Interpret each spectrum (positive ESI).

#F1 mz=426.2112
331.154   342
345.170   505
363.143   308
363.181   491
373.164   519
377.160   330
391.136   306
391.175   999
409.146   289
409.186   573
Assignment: Likely formula C21H28O8 ([M+NH4]+, ion C21H32NO8+). RT = 412 s.
Annotated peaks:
331.154: C19H23O5+ (loss of C2H9NO3)
345.170: C20H25O5+ (loss of CH7NO3)
363.181: C20H27O6+ (loss of CH5NO2)
373.164: C21H25O6+ (loss of 2 H2O + NH3)
377.160: C20H25O7+ (loss of CH7NO)
391.175: C21H27O7+ (loss of H2O + NH3)
409.186: C21H29O8+ (loss of NH3)

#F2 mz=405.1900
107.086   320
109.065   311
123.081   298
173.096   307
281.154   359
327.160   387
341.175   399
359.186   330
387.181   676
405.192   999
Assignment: Likely formula C22H28O7 ([M+H]+, ion C22H29O7+). RT = 438 s.
Annotated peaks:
107.086: C8H11+
109.065: C7H9O+
281.154: C19H21O2+ (loss of C3H8O5)
327.160: C20H23O4+ (loss of C2H6O3)
341.175: C21H25O4+ (loss of CH2O2 + H2O)
359.186: C21H27O5+ (loss of CH2O2)
387.181: C22H27O6+ (loss of H2O)
405.192: C22H29O7+ (precursor)

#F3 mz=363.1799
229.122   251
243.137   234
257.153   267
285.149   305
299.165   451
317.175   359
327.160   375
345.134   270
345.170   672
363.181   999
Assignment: The ion is C20H27O6+. RT = 406 s.
Annotated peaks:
229.122: C15H17O2+ (loss of C5H10O4)
243.137: C16H19O2+ (loss of C4H8O4)
285.149: C18H21O3+ (loss of C2H6O3)
299.165: C19H23O3+ (loss of CH2O2 + H2O)
317.175: C19H25O4+ (loss of CH2O2)
327.160: C20H23O4+ (loss of 2 H2O)
345.170: C20H25O5+ (loss of H2O)
363.181: C20H27O6+ (precursor)

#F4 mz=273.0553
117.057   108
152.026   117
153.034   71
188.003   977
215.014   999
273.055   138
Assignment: Best ion formula, uncertain: C12H15Cl2N2O+. RT = 418 s.
Annotated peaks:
117.057: C8H7N+•
152.026: C8H7ClN+ (loss of C4H8ClNO)
188.003: C8H8Cl2N+ (loss of C4H7NO)
215.014: C9H9Cl2N2+ (loss of C3H6O)
273.055: C12H15Cl2N2O+ (precursor)

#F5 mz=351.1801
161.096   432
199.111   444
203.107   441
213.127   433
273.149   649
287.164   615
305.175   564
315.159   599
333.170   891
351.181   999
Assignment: Likely formula C19H26O6 ([M+H]+, ion C19H27O6+). RT = 414 s.
Annotated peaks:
199.111: C14H15O+ (loss of C5H12O5)
203.107: C13H15O2+ (loss of C6H12O4)
213.127: C15H17O+ (loss of C4H10O5)
273.149: C17H21O3+ (loss of C2H6O3)
287.164: C18H23O3+ (loss of CH2O2 + H2O)
305.175: C18H25O4+ (loss of CH2O2)
315.159: C19H23O4+ (loss of 2 H2O)
333.170: C19H25O5+ (loss of H2O)
351.181: C19H27O6+ (precursor)

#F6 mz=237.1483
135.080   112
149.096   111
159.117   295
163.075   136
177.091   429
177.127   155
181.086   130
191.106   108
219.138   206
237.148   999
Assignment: Likely formula C14H20O3 ([M+H]+, ion C14H21O3+). RT = 416 s.
Annotated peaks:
149.096: C10H13O+ (loss of C4H8O2)
163.075: C10H11O2+ (loss of C4H10O)
177.091: C11H13O2+ (loss of C3H8O)
177.127: C12H17O+ (loss of C2H4O2)
181.086: C10H13O3+ (loss of C4H8)
191.106: C12H15O2+ (loss of C2H6O)
219.138: C14H19O2+ (loss of H2O)
237.148: C14H21O3+ (precursor)

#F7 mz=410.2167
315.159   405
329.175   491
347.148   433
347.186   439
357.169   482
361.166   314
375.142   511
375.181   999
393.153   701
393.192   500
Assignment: Likely formula C21H28O7 ([M+NH4]+, ion C21H32NO7+). RT = 427 s.
Annotated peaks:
315.159: C19H23O4+ (loss of C2H9NO3)
329.175: C20H25O4+ (loss of CH7NO3)
347.148: C19H23O6+ (loss of C2H9NO)
347.186: C20H27O5+ (loss of CH5NO2)
357.169: C21H25O5+ (loss of 2 H2O + NH3)
375.181: C21H27O6+ (loss of H2O + NH3)
393.192: C21H29O7+ (loss of NH3)

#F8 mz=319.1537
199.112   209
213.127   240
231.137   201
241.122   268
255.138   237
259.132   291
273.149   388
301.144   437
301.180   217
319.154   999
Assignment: The ion is C18H23O5+. RT = 416 s.
Annotated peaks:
199.112: C14H15O+ (loss of C4H8O4)
213.127: C15H17O+ (loss of C3H6O4)
241.122: C16H17O2+ (loss of C2H6O3)
255.138: C17H19O2+ (loss of CH2O2 + H2O)
259.132: C16H19O3+ (loss of C2H4O2)
273.149: C17H21O3+ (loss of CH2O2)
301.144: C18H21O4+ (loss of H2O)
319.154: C18H23O5+ (precursor)

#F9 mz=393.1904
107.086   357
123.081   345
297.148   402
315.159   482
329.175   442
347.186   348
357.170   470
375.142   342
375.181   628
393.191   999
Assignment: Likely formula C21H28O7 ([M+H]+, ion C21H29O7+). Likely class: Prenol lipids. RT = 423 s.
Annotated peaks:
107.086: C8H11+
297.148: C19H21O3+ (loss of C2H8O4)
315.159: C19H23O4+ (loss of C2H6O3)
329.175: C20H25O4+ (loss of CH2O2 + H2O)
347.186: C20H27O5+ (loss of CH2O2)
357.170: C21H25O5+ (loss of 2 H2O)
375.181: C21H27O6+ (loss of H2O)
393.191: C21H29O7+ (precursor)

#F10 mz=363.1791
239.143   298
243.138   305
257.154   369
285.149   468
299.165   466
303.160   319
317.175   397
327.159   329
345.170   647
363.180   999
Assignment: The ion is C20H27O6+. RT = 437 s.
Annotated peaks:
239.143: C17H19O+ (loss of C3H8O5)
243.138: C16H19O2+ (loss of C4H8O4)
257.154: C17H21O2+ (loss of C3H6O4)
285.149: C18H21O3+ (loss of C2H6O3)
299.165: C19H23O3+ (loss of CH2O2 + H2O)
303.160: C18H23O4+ (loss of C2H4O2)
317.175: C19H25O4+ (loss of CH2O2)
327.159: C20H23O4+ (loss of 2 H2O)
345.170: C20H25O5+ (loss of H2O)
363.180: C20H27O6+ (precursor)

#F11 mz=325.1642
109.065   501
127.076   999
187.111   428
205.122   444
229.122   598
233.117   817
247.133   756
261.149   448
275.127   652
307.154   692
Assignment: Likely formula C17H24O6 ([M+H]+, ion C17H25O6+). RT = 414 s.
Annotated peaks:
109.065: C7H9O+
127.076: C7H11O2+ (loss of C10H14O4)
187.111: C13H15O+ (loss of C4H10O5)
205.122: C13H17O2+ (loss of C4H8O4)
229.122: C15H17O2+ (loss of C2H8O4)
233.117: C14H17O3+ (loss of C3H8O3)
247.133: C15H19O3+ (loss of C2H6O3)
261.149: C16H21O3+ (loss of CH2O2 + H2O)
275.127: C16H19O4+ (loss of CH6O2)
307.154: C17H23O5+ (loss of H2O)

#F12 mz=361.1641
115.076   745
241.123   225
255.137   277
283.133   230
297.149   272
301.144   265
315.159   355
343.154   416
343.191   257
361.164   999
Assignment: The ion is C20H25O6+. RT = 435 s.
Annotated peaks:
115.076: C6H11O2+
241.123: C16H17O2+ (loss of C4H8O4)
255.137: C17H19O2+ (loss of C3H6O4)
283.133: C18H19O3+ (loss of C2H6O3)
297.149: C19H21O3+ (loss of CH2O2 + H2O)
301.144: C18H21O4+ (loss of C2H4O2)
315.159: C19H23O4+ (loss of CH2O2)
343.154: C20H23O5+ (loss of H2O)
361.164: C20H25O6+ (precursor)

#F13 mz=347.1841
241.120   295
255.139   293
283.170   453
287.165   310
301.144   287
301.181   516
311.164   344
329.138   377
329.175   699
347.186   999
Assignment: The ion is C20H27O5+. RT = 436 s.
Annotated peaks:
255.139: C17H19O2+ (loss of C3H8O3)
283.170: C19H23O2+ (loss of CH2O2 + H2O)
287.165: C18H23O3+ (loss of C2H4O2)
301.144: C18H21O4+ (loss of C2H6O)
301.181: C19H25O3+ (loss of CH2O2)
311.164: C20H23O3+ (loss of 2 H2O)
329.175: C20H25O4+ (loss of H2O)
347.186: C20H27O5+ (precursor)

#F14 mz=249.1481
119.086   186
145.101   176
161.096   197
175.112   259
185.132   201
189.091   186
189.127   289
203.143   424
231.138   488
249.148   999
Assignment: Likely formula C15H20O3 ([M+H]+, ion C15H21O3+). Likely class: Prenol lipids. RT = 434 s.
Annotated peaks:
119.086: C9H11+ (loss of C6H10O3)
175.112: C12H15O+ (loss of C3H6O2)
185.132: C14H17+ (loss of CH2O2 + H2O)
189.091: C12H13O2+ (loss of C3H8O)
189.127: C13H17O+ (loss of C2H4O2)
203.143: C14H19O+ (loss of CH2O2)
231.138: C15H19O2+ (loss of H2O)
249.148: C15H21O3+ (precursor)

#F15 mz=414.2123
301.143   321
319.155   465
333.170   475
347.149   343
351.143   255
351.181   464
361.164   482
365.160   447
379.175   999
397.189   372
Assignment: Likely formula C20H28O8 ([M+NH4]+, ion C20H32NO8+). RT = 432 s.
Annotated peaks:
301.143: C18H21O4+ (loss of C2H11NO4)
319.155: C18H23O5+ (loss of C2H9NO3)
333.170: C19H25O5+ (loss of CH7NO3)
347.149: C19H23O6+ (loss of CH9NO2)
351.143: C18H23O7+ (loss of C2H9NO)
351.181: C19H27O6+ (loss of CH5NO2)
361.164: C20H25O6+ (loss of 2 H2O + NH3)
365.160: C19H25O7+ (loss of CH7NO)
379.175: C20H27O7+ (loss of H2O + NH3)

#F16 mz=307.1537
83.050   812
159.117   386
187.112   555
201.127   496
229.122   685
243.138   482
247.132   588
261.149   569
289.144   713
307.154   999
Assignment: The ion is C17H23O5+. RT = 417 s.
Annotated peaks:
83.050: C5H7O+
187.112: C13H15O+ (loss of C4H8O4)
201.127: C14H17O+ (loss of C3H6O4)
229.122: C15H17O2+ (loss of C2H6O3)
243.138: C16H19O2+ (loss of CH2O2 + H2O)
247.132: C15H19O3+ (loss of C2H4O2)
261.149: C16H21O3+ (loss of CH2O2)
289.144: C17H21O4+ (loss of H2O)
307.154: C17H23O5+ (precursor)

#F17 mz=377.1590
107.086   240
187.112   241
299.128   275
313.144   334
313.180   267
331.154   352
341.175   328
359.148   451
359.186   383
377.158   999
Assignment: The ion is C20H25O7+. RT = 410 s.
Annotated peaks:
107.086: C8H11+
187.112: C13H15O+ (loss of C7H10O6)
299.128: C18H19O4+ (loss of C2H6O3)
313.144: C19H21O4+ (loss of CH2O2 + H2O)
331.154: C19H23O5+ (loss of CH2O2)
359.148: C20H23O6+ (loss of H2O)
377.158: C20H25O7+ (precursor)

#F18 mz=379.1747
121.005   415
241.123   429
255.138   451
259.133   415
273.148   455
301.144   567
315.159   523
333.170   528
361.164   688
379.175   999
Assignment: The ion is C20H27O7+. RT = 438 s.
Annotated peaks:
241.123: C16H17O2+ (loss of C4H10O5)
255.138: C17H19O2+ (loss of C3H8O5)
259.133: C16H19O3+ (loss of C4H8O4)
273.148: C17H21O3+ (loss of C3H6O4)
301.144: C18H21O4+ (loss of C2H6O3)
315.159: C19H23O4+ (loss of CH2O2 + H2O)
333.170: C19H25O5+ (loss of CH2O2)
361.164: C20H25O6+ (loss of H2O)
379.175: C20H27O7+ (precursor)

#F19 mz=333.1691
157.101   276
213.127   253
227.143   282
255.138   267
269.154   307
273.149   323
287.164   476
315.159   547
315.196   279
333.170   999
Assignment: The ion is C19H25O5+. RT = 434 s.
Annotated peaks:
157.101: C12H13+ (loss of C7H12O5)
213.127: C15H17O+ (loss of C4H8O4)
227.143: C16H19O+ (loss of C3H6O4)
255.138: C17H19O2+ (loss of C2H6O3)
269.154: C18H21O2+ (loss of CH2O2 + H2O)
273.149: C17H21O3+ (loss of C2H4O2)
287.164: C18H23O3+ (loss of CH2O2)
315.159: C19H23O4+ (loss of H2O)
333.170: C19H25O5+ (precursor)

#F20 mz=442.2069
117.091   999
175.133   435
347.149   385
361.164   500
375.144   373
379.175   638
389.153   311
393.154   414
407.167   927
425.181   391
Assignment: Likely formula C21H28O9 ([M+NH4]+, ion C21H32NO9+). RT = 426 s.
Annotated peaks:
117.091: C6H13O2+
175.133: C9H19O3+
347.149: C19H23O6+ (loss of C2H9NO3)
361.164: C20H25O6+ (loss of CH7NO3)
375.144: C20H23O7+ (loss of CH9NO2)
379.175: C20H27O7+ (loss of CH5NO2)
393.154: C20H25O8+ (loss of CH7NO)
425.181: C21H29O9+ (loss of NH3)

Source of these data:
Source given for the study: environmental samples
MS platform: Q Exactive
Preparation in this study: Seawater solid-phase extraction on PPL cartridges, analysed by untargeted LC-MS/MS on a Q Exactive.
Extract: PPL solid-phase extraction
Material: coastal sea water DOM
Study: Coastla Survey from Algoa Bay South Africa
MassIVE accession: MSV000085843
